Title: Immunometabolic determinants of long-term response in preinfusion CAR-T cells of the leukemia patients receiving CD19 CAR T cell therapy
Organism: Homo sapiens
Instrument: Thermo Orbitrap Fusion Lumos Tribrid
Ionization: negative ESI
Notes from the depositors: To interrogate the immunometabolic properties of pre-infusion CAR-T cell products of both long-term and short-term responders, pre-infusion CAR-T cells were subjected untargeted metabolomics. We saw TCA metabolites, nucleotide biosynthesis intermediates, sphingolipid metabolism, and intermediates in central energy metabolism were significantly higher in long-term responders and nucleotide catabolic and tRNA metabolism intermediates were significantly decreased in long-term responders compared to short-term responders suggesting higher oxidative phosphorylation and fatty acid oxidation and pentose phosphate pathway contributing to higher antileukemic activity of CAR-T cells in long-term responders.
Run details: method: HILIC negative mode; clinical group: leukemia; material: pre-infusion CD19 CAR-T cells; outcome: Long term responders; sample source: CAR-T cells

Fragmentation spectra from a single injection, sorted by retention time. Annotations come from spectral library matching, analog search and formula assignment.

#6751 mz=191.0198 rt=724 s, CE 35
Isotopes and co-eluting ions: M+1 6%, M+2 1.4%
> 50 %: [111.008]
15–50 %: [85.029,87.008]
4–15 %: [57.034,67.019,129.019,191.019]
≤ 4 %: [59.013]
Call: [M-H]-, C6H8O7, O=C(O)CC(O)(CC(=O)O)C(=O)O, Citric acid [level 2]. Compound class: Carboxylic acids and derivatives.
Peak assignments: 191.019: C6H7O7- precursor; 129.019: C5H5O4- (loss of CH2O3); 111.008: C5H3O3- (loss of CH4O4); 87.008: C3H3O3- (loss of C3H4O4); 85.029: C4H5O2- (loss of C2H2O5); 67.019: C4H3O- (loss of C2H4O6); 59.013: C2H3O2- acetate or sugar cross-ring ion; 57.034: C3H5O- (loss of C3H2O6)

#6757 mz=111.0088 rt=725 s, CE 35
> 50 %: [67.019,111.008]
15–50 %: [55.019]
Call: C5H3O3-; most likely C5H4O3 as [M-H]-. No structure assigned. Confidence 0.97.
Peak assignments: 111.008: C5H3O3- precursor; 67.019: C4H3O- (loss of CO2); 55.019: C3H3O- (loss of C2O2)
Possible structures for C5H4O3 [M-H]- (probability): 18% 5-hydroxyfuran-2-carbaldehyde, O=Cc1ccc(O)o1; 7% 5-hydroxypyran-2-one, O=c1ccc(O)co1; 5% 4-hydroxy-5-methylidenefuran-2-one, C=C1OC(=O)C=C1O; 4% 3-hydroxy-2H-pyran-2-one, O=c1occcc1O; 4% 3-Furoic acid, O=C(O)c1ccoc1; 62% not listed

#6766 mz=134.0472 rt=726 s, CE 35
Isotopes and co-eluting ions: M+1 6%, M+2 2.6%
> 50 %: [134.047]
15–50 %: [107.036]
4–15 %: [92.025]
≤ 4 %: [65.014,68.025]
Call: Neutral formula C5H5N5 ([M-H]-); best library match Adenine, SMILES c1nc(N)c2nc[nH]c2n1. Class: Organoheterocyclic compounds / Imidazopyrimidines.
Peak assignments: 134.047: C5H4N5- precursor; 107.036: C4H3N4- (loss of HCN); 92.025: C4H2N3- (loss of CH2N2); 65.014: C3HN2- (loss of C2H3N3)

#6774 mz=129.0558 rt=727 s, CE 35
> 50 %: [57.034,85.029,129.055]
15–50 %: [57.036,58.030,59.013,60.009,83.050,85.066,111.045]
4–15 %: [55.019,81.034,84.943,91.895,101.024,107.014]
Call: Composition C6H9O3-; not identified further. Confidence 1.00.
Peak assignments: 129.055: C6H9O3- precursor; 111.045: C6H7O2- (loss of H2O); 101.024: C4H5O3- (loss of C2H4); 85.066: C5H9O- (loss of CO2); 85.029: C4H5O2- (loss of C2H4O); 83.050: C5H7O- (loss of CH2O2); 81.034: C5H5O- (loss of CH4O2); 59.013: C2H3O2- (loss of C4H6O); 57.034: C3H5O- (loss of C3H4O2); 55.019: C3H3O- (loss of C3H6O2)

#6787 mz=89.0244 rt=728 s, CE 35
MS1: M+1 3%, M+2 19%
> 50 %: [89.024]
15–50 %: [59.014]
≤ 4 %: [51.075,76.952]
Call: C3H5O3-; most likely C3H6O3 as [M-H]-. No structure assigned. Confidence 0.93.
Peak assignments: 89.024: C3H5O3- precursor; 59.014: C2H3O2- (loss of CH2O)
Possible structures for C3H6O3 [M-H]- (probability): 36% 3-hydroxypropionic acid, O=C(O)CCO; 15% Methoxyacetic acid, COCC(=O)O; 9% 3-(hydroxymethyl)oxiran-2-ol, OCC1OC1O; 40% not listed

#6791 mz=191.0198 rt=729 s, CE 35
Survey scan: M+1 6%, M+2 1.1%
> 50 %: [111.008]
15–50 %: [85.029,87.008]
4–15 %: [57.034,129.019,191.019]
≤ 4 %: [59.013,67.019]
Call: C6H8O7, seen as [M-H]-. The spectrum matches Citric acid, O=C(O)CC(O)(CC(=O)O)C(=O)O (MSI level 2).
Peak assignments: 191.019: C6H7O7- precursor; 129.019: C5H5O4- (loss of CH2O3); 111.008: C5H3O3- (loss of CH4O4); 87.008: C3H3O3- (loss of C3H4O4); 85.029: C4H5O2- (loss of C2H2O5); 67.019: C4H3O- (loss of C2H4O6); 59.013: C2H3O2- acetate or sugar cross-ring ion; 57.034: C3H5O- (loss of C3H2O6)

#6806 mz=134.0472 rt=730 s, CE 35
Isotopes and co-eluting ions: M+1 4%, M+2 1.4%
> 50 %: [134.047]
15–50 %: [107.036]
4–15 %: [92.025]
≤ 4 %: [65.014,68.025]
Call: [M-H]- of C5H5N5: Adenine, Nc1nc[nH]c2ncnc1-2. Confidence 0.95.
Peak assignments: 134.047: C5H4N5- precursor; 107.036: C4H3N4- (loss of HCN); 92.025: C4H2N3- (loss of CH2N2); 65.014: C3HN2- (loss of C2H3N3)
Possible structures for C5H5N5 [M-H]- (probability): 95% Adenine, Nc1nc[nH]c2ncnc1-2; 5% not listed

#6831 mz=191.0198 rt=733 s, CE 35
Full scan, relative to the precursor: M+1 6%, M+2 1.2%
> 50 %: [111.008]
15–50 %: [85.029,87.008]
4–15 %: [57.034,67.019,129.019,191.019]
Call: [M-H]-, C6H8O7, O=C(O)CC(O)(CC(=O)O)C(=O)O, Citric acid [level 2].
Peak assignments: 191.019: C6H7O7- precursor; 129.019: C5H5O4- (loss of CH2O3); 111.008: C5H3O3- (loss of CH4O4); 87.008: C3H3O3- (loss of C3H4O4); 85.029: C4H5O2- (loss of C2H2O5); 67.019: C4H3O- (loss of C2H4O6); 57.034: C3H5O- (loss of C3H2O6)

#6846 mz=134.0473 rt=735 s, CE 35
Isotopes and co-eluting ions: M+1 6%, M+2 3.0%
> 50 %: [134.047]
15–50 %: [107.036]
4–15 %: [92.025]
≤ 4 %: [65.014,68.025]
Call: [M-H]- of C5H5N5: Adenine, Nc1nc[nH]c2ncnc1-2. Confidence 0.95.
Peak assignments: 134.047: C5H4N5- precursor; 107.036: C4H3N4- (loss of HCN); 92.025: C4H2N3- (loss of CH2N2); 65.014: C3HN2- (loss of C2H3N3)
Possible structures for C5H5N5 [M-H]- (probability): 95% Adenine, Nc1nc[nH]c2ncnc1-2; 5% not listed

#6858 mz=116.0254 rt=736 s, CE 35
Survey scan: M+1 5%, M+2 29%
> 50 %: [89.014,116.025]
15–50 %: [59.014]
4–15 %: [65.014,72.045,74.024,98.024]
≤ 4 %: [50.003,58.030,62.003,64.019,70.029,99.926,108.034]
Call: C6H2N3-; most likely C6H3N3 as [M-H]-. No structure assigned. Confidence 0.98.
Peak assignments: 116.025: C6H2N3- precursor; 62.003: C4N- (loss of C2H2N2)
Possible structures for C6H3N3 [M-H]- (probability): 18% prop-2-ene-1,1,3-tricarbonitrile, N#CC=CC(C#N)C#N; 11% 1H-pyrrole-3,4-dicarbonitrile, N#Cc1c[nH]cc1C#N; 3% 1H-pyrrole-2,4-dicarbonitrile, N#Cc1c[nH]c(C#N)c1; 68% not listed

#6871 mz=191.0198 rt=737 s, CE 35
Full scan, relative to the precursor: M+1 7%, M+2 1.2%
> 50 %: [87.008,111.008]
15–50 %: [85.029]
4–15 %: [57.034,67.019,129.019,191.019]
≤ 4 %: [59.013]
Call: [M-H]-, C6H8O7, O=C(O)CC(O)(CC(=O)O)C(=O)O, Citric acid [level 2]. Compound class: Carboxylic acids and derivatives.
Peak assignments: 191.019: C6H7O7- precursor; 129.019: C5H5O4- (loss of CH2O3); 111.008: C5H3O3- (loss of CH4O4); 87.008: C3H3O3- (loss of C3H4O4); 85.029: C4H5O2- (loss of C2H2O5); 67.019: C4H3O- (loss of C2H4O6); 59.013: C2H3O2- acetate or sugar cross-ring ion; 57.034: C3H5O- (loss of C3H2O6)

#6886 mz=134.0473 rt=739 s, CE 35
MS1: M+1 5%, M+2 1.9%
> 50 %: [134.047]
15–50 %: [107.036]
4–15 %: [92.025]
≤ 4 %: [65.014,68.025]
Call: [M-H]-, C5H5N5, Nc1ncnc2[nH]cnc12, Adenine [level 2].
Peak assignments: 134.047: C5H4N5- precursor; 107.036: C4H3N4- (loss of HCN); 92.025: C4H2N3- (loss of CH2N2); 65.014: C3HN2- (loss of C2H3N3)

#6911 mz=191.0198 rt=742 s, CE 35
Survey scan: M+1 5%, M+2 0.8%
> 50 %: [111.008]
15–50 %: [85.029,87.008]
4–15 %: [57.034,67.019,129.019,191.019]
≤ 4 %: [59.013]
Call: Citric acid, C6H8O7, [M-H]-, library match (level 2). SMILES O=C(O)CC(O)(CC(=O)O)C(=O)O. Belongs to Organic acids and derivatives / Carboxylic acids and derivatives.
Peak assignments: 191.019: C6H7O7- precursor; 129.019: C5H5O4- (loss of CH2O3); 111.008: C5H3O3- (loss of CH4O4); 87.008: C3H3O3- (loss of C3H4O4); 85.029: C4H5O2- (loss of C2H2O5); 67.019: C4H3O- (loss of C2H4O6); 59.013: C2H3O2- acetate or sugar cross-ring ion; 57.034: C3H5O- (loss of C3H2O6)

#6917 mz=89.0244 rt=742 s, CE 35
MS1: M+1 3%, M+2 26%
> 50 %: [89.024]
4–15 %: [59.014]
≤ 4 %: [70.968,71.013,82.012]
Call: C3H5O3-; most likely C3H6O3 as [M-H]-. No structure assigned. Confidence 0.92.
Peak assignments: 89.024: C3H5O3- precursor; 71.013: C3H3O2- (loss of H2O); 59.014: C2H3O2- (loss of CH2O)
Possible structures for C3H6O3 [M-H]- (probability): 30% 3-hydroxypropionic acid, O=C(O)CCO; 6% Dihydroxyacetone, O=C(CO)CO; 3% Methoxyacetic acid, COCC(=O)O; 61% not listed

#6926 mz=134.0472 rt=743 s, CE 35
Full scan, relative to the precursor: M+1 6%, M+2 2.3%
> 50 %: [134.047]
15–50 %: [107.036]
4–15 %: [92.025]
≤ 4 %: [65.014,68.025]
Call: [M-H]- of C5H5N5: Adenine, Nc1nc[nH]c2ncnc1-2. Confidence 0.95.
Peak assignments: 134.047: C5H4N5- precursor; 107.036: C4H3N4- (loss of HCN); 92.025: C4H2N3- (loss of CH2N2); 65.014: C3HN2- (loss of C2H3N3)
Possible structures for C5H5N5 [M-H]- (probability): 95% Adenine, Nc1nc[nH]c2ncnc1-2; 5% not listed

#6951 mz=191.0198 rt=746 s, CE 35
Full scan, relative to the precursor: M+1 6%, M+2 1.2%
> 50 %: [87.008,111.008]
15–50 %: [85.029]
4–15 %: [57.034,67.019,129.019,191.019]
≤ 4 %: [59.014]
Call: [M-H]- of Citric acid (C6H8O7); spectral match. O=C(O)C(O)(CC(=O)O)CC(=O)O.
Peak assignments: 191.019: C6H7O7- precursor; 129.019: C5H5O4- (loss of CH2O3); 111.008: C5H3O3- (loss of CH4O4); 87.008: C3H3O3- (loss of C3H4O4); 85.029: C4H5O2- (loss of C2H2O5); 67.019: C4H3O- (loss of C2H4O6); 59.014: C2H3O2- acetate or sugar cross-ring ion; 57.034: C3H5O- (loss of C3H2O6)

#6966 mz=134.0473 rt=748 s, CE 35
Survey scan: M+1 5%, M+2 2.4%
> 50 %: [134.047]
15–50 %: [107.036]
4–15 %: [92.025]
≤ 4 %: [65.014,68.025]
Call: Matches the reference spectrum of Adenine. Formula C5H5N5, ion [M-H]-, structure Nc1ncnc2[nH]cnc12. (Organoheterocyclic compounds > Imidazopyrimidines).
Peak assignments: 134.047: C5H4N5- precursor; 107.036: C4H3N4- (loss of HCN); 92.025: C4H2N3- (loss of CH2N2); 65.014: C3HN2- (loss of C2H3N3)

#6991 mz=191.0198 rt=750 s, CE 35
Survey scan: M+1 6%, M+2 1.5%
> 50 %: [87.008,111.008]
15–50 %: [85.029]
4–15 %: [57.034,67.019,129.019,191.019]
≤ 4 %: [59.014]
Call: Citric acid, C6H8O7, [M-H]-, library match (level 2). SMILES O=C(O)CC(O)(CC(=O)O)C(=O)O. Compound class: Organic acids and derivatives / Carboxylic acids and derivatives.
Peak assignments: 191.019: C6H7O7- precursor; 129.019: C5H5O4- (loss of CH2O3); 111.008: C5H3O3- (loss of CH4O4); 87.008: C3H3O3- (loss of C3H4O4); 85.029: C4H5O2- (loss of C2H2O5); 67.019: C4H3O- (loss of C2H4O6); 59.014: C2H3O2- acetate or sugar cross-ring ion; 57.034: C3H5O- (loss of C3H2O6)
